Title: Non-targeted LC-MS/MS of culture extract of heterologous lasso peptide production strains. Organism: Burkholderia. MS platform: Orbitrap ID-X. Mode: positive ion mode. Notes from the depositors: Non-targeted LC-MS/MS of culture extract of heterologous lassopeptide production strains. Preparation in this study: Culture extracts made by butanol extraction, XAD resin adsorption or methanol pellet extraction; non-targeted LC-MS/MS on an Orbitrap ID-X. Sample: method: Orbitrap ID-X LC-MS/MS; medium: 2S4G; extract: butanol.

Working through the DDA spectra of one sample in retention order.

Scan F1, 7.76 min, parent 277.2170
135.1168 49 C10H15+
121.1011 52 C9H13+
119.0855 32 C9H11+
107.0855 65 C8H11+
95.0854 67 C7H11+
93.0698 100 C7H9+
91.0542 39 C7H7+
81.0698 77 C6H9+
79.0541 69 C6H7+
67.0542 68 C5H7+
Result: Composition C18H29O2+; not identified further. Estimated probability 1.00.

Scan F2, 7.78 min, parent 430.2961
412.2852 74 C26H38NO3+ (H2O lost)
337.2527 100 C24H33O+ (C2H7NO3 lost)
319.2423 61 C24H31+
227.1434 33 C16H19O+
213.1641 57 C16H21+
209.1328 45 C16H17+
199.1483 52 C15H19+
159.1170 30 C12H15+
158.0813 78 C7H12NO3+
76.0393 71 C2H6NO2+
Result: Composition C26H40NO4+; not identified further. Likely class: Steroids and steroid derivatives. Estimated probability 1.00.

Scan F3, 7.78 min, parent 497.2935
417.3368 24 C27H45O3+ (SO3 lost)
399.3260 100 C27H43O2+ (H2O4S lost)
381.3154 81
363.3046 28
281.2269 26 C21H29+
253.1953 59 C19H25+
213.1640 15 C16H21+
145.1013 17 C11H13+
109.1012 23 C8H13+
107.0855 17 C8H11+
Result: Composition C27H45O6S+; not identified further. Estimated probability 1.00.

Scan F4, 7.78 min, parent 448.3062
412.2844 70 C26H38NO3+ (2 H2O lost)
337.2521 100 C24H33O+
319.2416 55 C24H31+
257.2263 85 C19H29+
255.2106 62 C19H27+
213.1638 42 C16H21+
209.1326 32 C16H17+
199.1481 34 C15H19+
158.0811 53 C7H12NO3+
76.0393 68 C2H6NO2+
Result: Composition C26H42NO5+; not identified further. Estimated probability 1.00.

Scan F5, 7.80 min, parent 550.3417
479.2844 8 C27H43O5S+ (H9NO3 lost)
417.3386 37 C24H49O3S+
399.3279 78 C24H47O2S+
381.3172 100 C24H45OS+
363.3057 45
325.2536 6
271.2066 11 C19H27O+
253.1958 16 C19H25+
127.1117 12 C8H15O+
109.1011 29 C8H13+
Result: Likely formula C27H48O8S ([M+NH4]+, ion C27H52NO8S+). Likely class: Steroids and steroid derivatives. Estimated probability 0.95.
Candidates for C27H48O8S [M+NH4]+, with the chance of each: 0.07 5b-Cyprinol sulfate, CC(CCCC(CO)COS(=O)(=O)O)C1CCC2C3C(O)CC4CC(O)CCC4(C)C3CC(O)C12C | 0.04 CC(CCCC(C)(O)COS(=O)(=O)O)C1CCC2C3C(O)CC4CC(O)CCC4(C)C3CC(O)C12C | 0.03 CC(CO)C(CCC(C)C1CCC2C3C(O)CC4CC(O)CCC4(C)C3CC(O)C12C)OS(=O)(=O)O (in silico) | 0.86 not listed

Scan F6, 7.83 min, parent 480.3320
444.3105 14 C27H42NO4+ (2 H2O lost)
426.3004 91 C27H40NO3+ (3 H2O lost)
337.2525 100 C24H33O+
319.2421 46 C24H31+
227.1796 13 C17H23+
227.1431 23 C16H19O+
213.1639 19 C16H21+
209.1327 28 C16H17+
172.0969 22 C8H14NO3+ (piece *C(C)CCC(=O)NC(C)C(=O)O)
90.0549 45 C3H8NO2+
Result: [M+H]+ of Ala-CA (C27H45NO6); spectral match. CC(NC(=O)CCC(C)C1CCC2C3C(O)CC4CC(O)CCC4(C)C3CC(O)C12C)C(=O)O

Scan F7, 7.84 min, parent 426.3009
426.3006 32 C27H40NO3+ (precursor)
337.2525 100 C24H33O+ (C3H7NO2 lost)
319.2420 57 C24H31+
227.1793 28 C17H23+
227.1431 42 C16H19O+
213.1637 36 C16H21+
209.1324 60 C16H17+
199.1478 28 C15H19+
172.0965 46 C8H14NO3+
90.0546 98 C3H8NO2+
Result: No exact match. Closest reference: Ala-DCA, CC(NC(=O)CCC(C)C1CCC2C3CCC4CC(O)CCC4(C)C3CC(O)C12C)C(=O)O ([M+H-2H2O]+ 428.3159), shifted by -2.0157 (-H2). 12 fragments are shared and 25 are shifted. Ion formula C27H40NO3+. The link is tentative. Co-elutes with F6, which gives this ion as a fragment: possibly formed in the source.

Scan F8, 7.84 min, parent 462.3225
426.3005 54 C27H40NO3+ (2 H2O lost)
337.2526 100 C24H33O+
319.2422 59 C24H31+
227.1797 18 C17H23+
227.1433 32 C16H19O+
213.1640 30 C16H21+
209.1327 41 C16H17+
199.1483 19 C15H19+
172.0970 35 C8H14NO3+
90.0549 68 C3H8NO2+
Result: Composition C27H44NO5+; not identified further. Estimated probability 1.00.

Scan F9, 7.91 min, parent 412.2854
412.2860 31 C26H38NO3+ (precursor)
337.2538 53 C24H33O+ (C2H5NO2 lost)
319.2435 38 C24H31+ (C2H7NO3 lost)
227.1433 30 C16H19O+
226.1599 39 C16H20N+
213.1641 30 C16H21+
209.1329 34 C16H17+
159.1170 25 C12H15+
158.0812 100 C7H12NO3+
76.0391 62 C2H6NO2+
Result: Composition C26H38NO3+; not identified further. Likely class: Steroids and steroid derivatives. Estimated probability 0.99.

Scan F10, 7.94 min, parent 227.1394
227.1398 14 C11H19N2O3+ (precursor)
153.1390 8 C9H17N2+ (C2H2O3 lost)
136.1124 6 C9H14N+ (C2H5NO3 lost)
114.0915 6 C6H12NO+
114.0551 20 C5H8NO2+
86.0964 100 C5H12N+
86.0602 73 C4H8NO+
72.0444 6 C3H6NO+
70.0652 10 C4H8N+
68.0495 47 C4H6N+
Result: [M+H]+ of cyclo(L-Leu-L-4-Hyp) (C11H18N2O3); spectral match. CC(C)CC1NC(=O)C2CC(O)CN2C1=O Stereochemistry is not determined.

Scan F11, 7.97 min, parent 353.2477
252.1881 35 C19H24+•
225.1645 31 C17H21+
211.1489 34 C16H19+
197.1329 31 C15H17+
159.1172 33 C12H15+
157.1014 100 C12H13+
145.1013 30 C11H13+
105.0698 32 C8H9+
95.0855 26 C7H11+
81.0698 36 C6H9+
Result: Composition C24H33O2+; not identified further. Likely class: Steroids and steroid derivatives. Estimated probability 0.99.

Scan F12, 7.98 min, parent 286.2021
240.1963 4 C14H26NO2+ (CH2O2 lost)
155.1068 11
137.0962 6 C9H13O+
132.1020 24 C6H14NO2+
119.0856 6 C9H11+
109.1012 22 C8H13+
95.0855 14 C7H11+
86.0964 100 C5H12N+
69.0698 8 C5H9+
67.0542 19 C5H7+
Result: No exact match. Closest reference: 3-hydroxydecanoyl leucine, CCCCCCCC(O)CC(=O)NC(CC(C)C)C(=O)O ([M+H]+ 302.2326), shifted by -16.0313 (-CH4). (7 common, 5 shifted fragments) So [M+H]+ of C15H27NO4. Treat the relationship as a lead only.

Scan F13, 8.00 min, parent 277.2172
277.2172 37 C18H29O2+ (precursor)
135.1171 57 C10H15+
121.1014 45 C9H13+
107.0857 68 C8H11+
95.0856 66 C7H11+
93.0700 100 C7H9+
91.0543 38 C7H7+
81.0700 87 C6H9+
79.0543 66 C6H7+
67.0543 88 C5H7+
Result: Composition C18H29O2+; not identified further. Estimated probability 1.00.

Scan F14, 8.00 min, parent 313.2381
141.1274 100
135.1169 25 C10H15+
125.0961 29 C8H13O+
109.1012 37 C8H13+
107.0855 32 C8H11+
97.1011 33 C7H13+
93.0699 29 C7H9+
81.0698 42 C6H9+
71.0855 36 C5H11+
67.0542 57 C5H7+
Result: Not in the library, but it fragments like FA 18:2;O offset by +15.9949 = +O. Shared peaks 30, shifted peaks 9. Likely C18H32O4, observed as [M+H]+. Reads as an extra oxygen (hydroxylated or oxidized form). The scaffold is a hypothesis.

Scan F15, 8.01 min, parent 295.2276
125.0963 39 C8H13O+
109.1014 47 C8H13+
107.0857 48 C8H11+
97.1014 53 C7H13+
95.0857 40 C7H11+
93.0700 52 C7H9+
81.0700 67 C6H9+
79.0543 49 C6H7+
71.0856 63 C5H11+
67.0543 100 C5H7+
Result: Composition C18H31O3+; not identified further. Estimated probability 1.00.

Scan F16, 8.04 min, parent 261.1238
261.1250 4 C14H17N2O3+ (precursor)
187.1238 3
170.0970 3
170.0692 5
136.0760 3
120.0810 100 C8H10N+
114.0551 15 C5H8NO2+
86.0601 33 C4H8NO+
70.0651 6 C4H8N+
68.0495 21 C4H6N+
Result: Likely formula C14H16N2O3 ([M+H]+, ion C14H17N2O3+). Estimated probability 0.92.
Candidates for C14H16N2O3 [M+H]+, with the chance of each: 0.30 cyclo(Phe-4-Hyp), O=C1C(Cc2ccccc2)N=C(O)C2CC(O)CN12 | 0.27 cyclo(tyrosyl-prolyl), O=C1NC(Cc2ccc(O)cc2)C(=O)N2CCCC12 | 0.09 cyclo(-L-Phe-D-6-Hyp), O=C1C(Cc2ccccc2)N=C(O)C2(O)CCCN12 | 0.03 O=C1NC(Cc2ccccc2)C(=O)N2CCC(O)C12 | 0.31 not listed

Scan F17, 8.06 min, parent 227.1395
227.1396 14 C11H19N2O3+ (precursor)
153.1389 8 C9H17N2+ (C2H2O3 lost)
136.1123 6 C9H14N+ (C2H5NO3 lost)
114.0915 6 C6H12NO+
114.0551 21 C5H8NO2+
86.0964 100 C5H12N+
86.0601 74 C4H8NO+
72.0444 6 C3H6NO+
70.0652 11 C4H8N+
68.0495 48 C4H6N+
Result: Level 2: cyclo(L-Leu-L-4-Hyp) | C11H18N2O3 | [M+H]+ | CC(C)CC1NC(=O)C2CC(O)CN2C1=O No standard was run, so an isomer is possible. Belongs to Organic acids and derivatives / Carboxylic acids and derivatives.

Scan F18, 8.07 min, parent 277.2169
135.1171 55 C10H15+
121.1014 53 C9H13+
109.1014 33 C8H13+
107.0857 74 C8H11+
95.0857 76 C7H11+
93.0700 100 C7H9+
91.0544 31 C7H7+
81.0700 68 C6H9+
79.0544 71 C6H7+
67.0544 69 C5H7+
Result: Composition C18H29O2+; not identified further. Estimated probability 1.00.

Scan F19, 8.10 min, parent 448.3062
448.3052 14 C26H42NO5+ (precursor)
430.2951 11 C26H40NO4+ (H2O lost)
373.2738 11 C24H37O3+ (C2H5NO2 lost)
355.2628 53 C24H35O2+ (C2H7NO3 lost)
337.2523 28 C24H33O+
309.2578 100 C23H33+
215.1795 11 C16H23+
199.1481 10 C15H19+
149.1324 14 C11H17+
145.1011 35 C11H13+
Result: Composition C26H42NO5+; not identified further. Likely class: Steroids and steroid derivatives. Estimated probability 1.00.

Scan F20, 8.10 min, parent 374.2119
374.2116 100 C25H28NO2+ (precursor)
239.1668 2
226.1593 73 C16H20N+
196.1121 2
131.0491 15 C9H7O+
121.0649 4 C8H9O+
107.0491 22 C7H7O+
105.0699 3 C8H9+
103.0541 31 C8H7+
79.0542 10 C6H7+
Result: Composition C25H28NO2+; not identified further. Estimated probability 0.99.

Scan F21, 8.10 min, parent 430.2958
412.2851 57 C26H38NO3+ (H2O lost)
337.2525 100 C24H33O+ (C2H7NO3 lost)
319.2422 70 C24H31+
213.1640 70 C16H21+
209.1327 44 C16H17+
199.1482 59 C15H19+
159.1169 56 C12H15+
158.0812 71 C7H12NO3+
147.1168 50 C11H15+
76.0392 72 C2H6NO2+
Result: Composition C26H40NO4+; not identified further. Likely class: Steroids and steroid derivatives. Estimated probability 1.00.

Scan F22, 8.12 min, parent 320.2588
320.2586 95 C20H34NO2+ (precursor)
249.1722 1
206.1904 100 C14H24N+
166.0863 4 C9H12NO2+
135.1043 7
120.0808 14 C8H10N+
109.1012 2
73.0647 2
69.0698 2
67.0542 2
Result: Likely formula C20H34NO2 ([M]+, ion C20H34NO2+). Likely class: Pyridines and derivatives. Estimated probability 0.71.

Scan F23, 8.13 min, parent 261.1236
261.1246 5 C14H17N2O3+ (precursor)
187.1235 3
170.0969 3
170.0690 5
136.0759 3
120.0808 100 C8H10N+
114.0550 15 C5H8NO2+
86.0600 35 C4H8NO+
70.0651 6 C4H8N+
68.0494 22 C4H6N+
Result: Likely formula C14H16N2O3 ([M+H]+, ion C14H17N2O3+). Likely class: Carboxylic acids and derivatives. Estimated probability 0.92.
Candidates for C14H16N2O3 [M+H]+, with the chance of each: 0.30 cyclo(Phe-4-Hyp), O=C1C(Cc2ccccc2)N=C(O)C2CC(O)CN12 | 0.27 cyclo(tyrosyl-prolyl), O=C1NC(Cc2ccc(O)cc2)C(=O)N2CCCC12 | 0.09 cyclo(-L-Phe-D-6-Hyp), O=C1C(Cc2ccccc2)N=C(O)C2(O)CCCN12 | 0.03 O=C1NC(Cc2ccccc2)C(=O)N2CCC(O)C12 | 0.31 not listed

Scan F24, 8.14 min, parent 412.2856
412.2861 66 C26H38NO3+ (precursor)
337.2529 99 C24H33O+ (C2H5NO2 lost)
319.2424 65 C24H31+ (C2H7NO3 lost)
227.1799 51 C17H23+
213.1641 53 C16H21+
209.1329 51 C16H17+
199.1484 46 C15H19+
159.1170 56 C12H15+
158.0814 100 C7H12NO3+
76.0393 87 C2H6NO2+
Result: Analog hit: Glycoursodeoxycholic acid | CC(CCC(=O)NCC(=O)O)C1CCC2C3C(O)CC4CC(O)CCC4(C)C3CCC12C | [M+H-2H2O]+ | delta -2.0157 | -H2. (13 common, 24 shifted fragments) Ion formula C26H38NO3+. Treat the relationship as a lead only. May be an in-source fragment of F21.

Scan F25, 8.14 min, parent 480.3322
426.3008 60 C27H40NO3+ (3 H2O lost)
337.2527 100 C24H33O+
319.2424 53 C24H31+
227.1798 16 C17H23+
227.1433 29 C16H19O+
213.1640 25 C16H21+
209.1328 36 C16H17+
199.1484 15 C15H19+
172.0970 25 C8H14NO3+ (piece *C(C)CCC(=O)NC(C)C(=O)O)
90.0549 78 C3H8NO2+
Result: Neutral formula C27H45NO6 ([M+H]+); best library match Ala-CA, SMILES CC(NC(=O)CCC(C)C1CCC2C3C(O)CC4CC(O)CCC4(C)C3CC(O)C12C)C(=O)O.

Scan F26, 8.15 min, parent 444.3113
426.3018 37 C27H40NO3+ (H2O lost)
337.2536 85 C24H33O+
319.2432 53 C24H31+
227.1800 22 C17H23+
227.1435 35 C16H19O+
213.1643 32 C16H21+
209.1329 48 C16H17+
199.1485 25 C15H19+
172.0971 39 C8H14NO3+
90.0548 100 C3H8NO2+
Result: Composition C27H42NO4+; not identified further. Likely class: Steroids and steroid derivatives. Estimated probability 1.00.

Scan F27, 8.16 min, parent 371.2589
371.2583 80 C24H35O3+ (precursor)
353.2474 100 C24H33O2+ (H2O lost)
211.1484 29 C16H19+
197.1326 57 C15H17+
159.1169 49 C12H15+
157.1013 36 C12H13+
145.1012 39 C11H13+
143.0856 25 C11H11+
101.0597 32 C5H9O2+
95.0855 30 C7H11+
Result: Composition C24H35O3+; not identified further. Likely class: Steroids and steroid derivatives. Possibly formed in the source. Estimated probability 1.00.

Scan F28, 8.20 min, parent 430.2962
412.2847 58 C26H38NO3+ (H2O lost)
337.2524 100 C24H33O+ (C2H7NO3 lost)
319.2419 58 C24H31+
227.1432 36 C16H19O+
213.1640 42 C16H21+
209.1326 51 C16H17+
199.1482 35 C15H19+
159.1168 25 C12H15+
158.0812 97 C7H12NO3+
76.0393 58 C2H6NO2+
Result: Composition C26H40NO4+; not identified further. Likely class: Steroids and steroid derivatives. Estimated probability 1.00.

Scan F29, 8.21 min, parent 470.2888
470.2874 100 C26H41NNaO5+ (precursor)
452.2769 16 C26H39NNaO4+ (H2O lost)
399.2897 5 C26H39O3+ (H2NNaO2 lost)
395.2563 34 C24H36NaO3+ (C2H5NO2 lost)
192.1018 3 C11H14NO2+
164.1069 3 C10H14NO+
140.0683 21 C5H11NNaO2+
120.0804 2 C8H10N+
98.0215 2 C2H5NNaO2+
70.0651 4 C4H8N+
Result: Likely formula C26H41NO5 ([M+Na]+, ion C26H41NNaO5+). Estimated probability 0.97.
Candidates for C26H41NO5 [M+Na]+, with the chance of each: 0.10 CC(CCC(=O)NCC(=O)O)C1CCC2C3CCC4CC(=O)CCC4(C)C3CC(O)C12C (in silico) | 0.90 not listed

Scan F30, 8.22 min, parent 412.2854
412.2840 48 C26H38NO3+ (precursor)
337.2524 80 C24H33O+ (C2H5NO2 lost)
319.2420 42 C24H31+ (C2H7NO3 lost)
227.1432 35 C16H19O+
213.1640 43 C16H21+
209.1327 58 C16H17+
199.1483 32 C15H19+
159.1170 34 C12H15+
158.0813 100 C7H12NO3+
76.0393 68 C2H6NO2+
Result: Composition C26H38NO3+; not identified further. Likely class: Steroids and steroid derivatives. Possibly formed in the source. Estimated probability 0.99.

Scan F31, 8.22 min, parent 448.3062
412.2849 62 C26H38NO3+ (2 H2O lost)
355.2629 23 C24H35O2+ (C2H7NO3 lost)
337.2525 100 C24H33O+
319.2421 52 C24H31+
227.1431 34 C16H19O+
213.1640 29 C16H21+
209.1326 39 C16H17+
199.1483 23 C15H19+
158.0812 64 C7H12NO3+ (piece *C(C)CCC(=O)NCC(=O)O)
76.0392 39 C2H6NO2+
Result: [M+H-H2O]+, C26H43NO6, CC(CCC(=O)NCC(=O)O)C1CCC2C3C(O)CC4CC(O)CCC4(C)C3CC(O)C12C, glycocholic acid [level 2]. Belongs to Lipids and lipid-like molecules / Steroids and steroid derivatives.

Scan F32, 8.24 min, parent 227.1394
227.1394 14 C11H19N2O3+ (precursor)
153.1387 8 C9H17N2+ (C2H2O3 lost)
136.1122 5 C9H14N+ (C2H5NO3 lost)
114.0914 7 C6H12NO+
114.0550 19 C5H8NO2+
86.0964 100 C5H12N+
86.0601 73 C4H8NO+
72.0444 6 C3H6NO+
70.0651 10 C4H8N+
68.0495 46 C4H6N+
Result: [M+H]+ of cyclo(L-Leu-L-4-Hyp) (C11H18N2O3); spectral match. CC(C)CC1NC(=O)C2CC(O)CN2C1=O A positional isomer or stereoisomer could give the same spectrum. Compound class: Organic acids and derivatives > Carboxylic acids and derivatives.

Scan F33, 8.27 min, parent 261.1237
261.1245 4 C14H17N2O3+ (precursor)
187.1235 3
170.0968 3
170.0690 4
136.0759 3
120.0808 100 C8H10N+
114.0550 15 C5H8NO2+
86.0600 35 C4H8NO+
70.0651 6 C4H8N+
68.0494 22 C4H6N+
Result: Likely formula C14H16N2O3 ([M+H]+, ion C14H17N2O3+). Likely class: Carboxylic acids and derivatives. Estimated probability 0.92.
Candidates for C14H16N2O3 [M+H]+, with the chance of each: 0.30 cyclo(Phe-4-Hyp), O=C1C(Cc2ccccc2)N=C(O)C2CC(O)CN12 | 0.27 cyclo(tyrosyl-prolyl), O=C1NC(Cc2ccc(O)cc2)C(=O)N2CCCC12 | 0.09 cyclo(-L-Phe-D-6-Hyp), O=C1C(Cc2ccccc2)N=C(O)C2(O)CCCN12 | 0.03 O=C1NC(Cc2ccccc2)C(=O)N2CCC(O)C12 | 0.31 not listed

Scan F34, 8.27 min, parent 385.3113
385.3104 85 C26H41O2+ (precursor)
161.1325 74 C12H17+
159.1169 85 C12H15+
147.1168 82 C11H15+
145.1012 87 C11H13+
135.1168 74 C10H15+
109.1012 63 C8H13+
107.0855 79 C8H11+
95.0854 100 C7H11+
81.0698 67 C6H9+
Result: Composition C26H41O2+; not identified further. Likely class: Steroids and steroid derivatives. Estimated probability 1.00.

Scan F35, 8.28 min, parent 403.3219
385.3107 100 C26H41O2+ (H2O lost)
253.1955 67
227.1798 47 C17H23+
213.1642 51 C16H21+
161.1326 42 C12H17+
159.1170 60 C12H15+
147.1169 43 C11H15+
145.1013 86 C11H13+
95.0856 66 C7H11+
81.0699 41 C6H9+
Result: Composition C26H43O3+; not identified further. Likely class: Steroids and steroid derivatives. Estimated probability 1.00.

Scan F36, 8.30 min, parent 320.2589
320.2590 100 C20H34NO2+ (precursor)
249.1727 3
206.1907 37 C14H24N+
155.1068 8 C9H15O2+
137.0963 6 C9H13O+
135.1043 4 C9H13N+•
120.0809 10 C8H10N+
119.0856 4 C9H11+
109.1013 4 C8H13+
95.0856 9 C7H11+
Result: Composition C20H34NO2+; not identified further. Estimated probability 1.00.

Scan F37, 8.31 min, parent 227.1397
227.1393 15 C11H19N2O3+ (precursor)
153.1388 8 C9H17N2+ (C2H2O3 lost)
136.1122 6 C9H14N+ (C2H5NO3 lost)
114.0914 6 C6H12NO+
114.0551 20 C5H8NO2+
86.0964 100 C5H12N+
86.0601 74 C4H8NO+
72.0444 6 C3H6NO+
70.0652 10 C4H8N+
68.0495 46 C4H6N+
Result: cyclo(L-Leu-L-4-Hyp), C11H18N2O3, [M+H]+, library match (level 2). SMILES CC(C)CC1NC(=O)C2CC(O)CN2C1=O No standard was run, so an isomer is possible. Belongs to Organic acids and derivatives > Carboxylic acids and derivatives.

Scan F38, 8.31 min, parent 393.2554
393.2540 7 C25H33N2O2+ (precursor)
264.1957 2
206.1906 100 C14H24N+
188.0709 29 C11H10NO2+
170.0602 1
146.0601 23 C9H8NO+
144.0809 4
118.0654 2
69.0699 1
Result: Composition C25H33N2O2+; not identified further. Estimated probability 0.99.
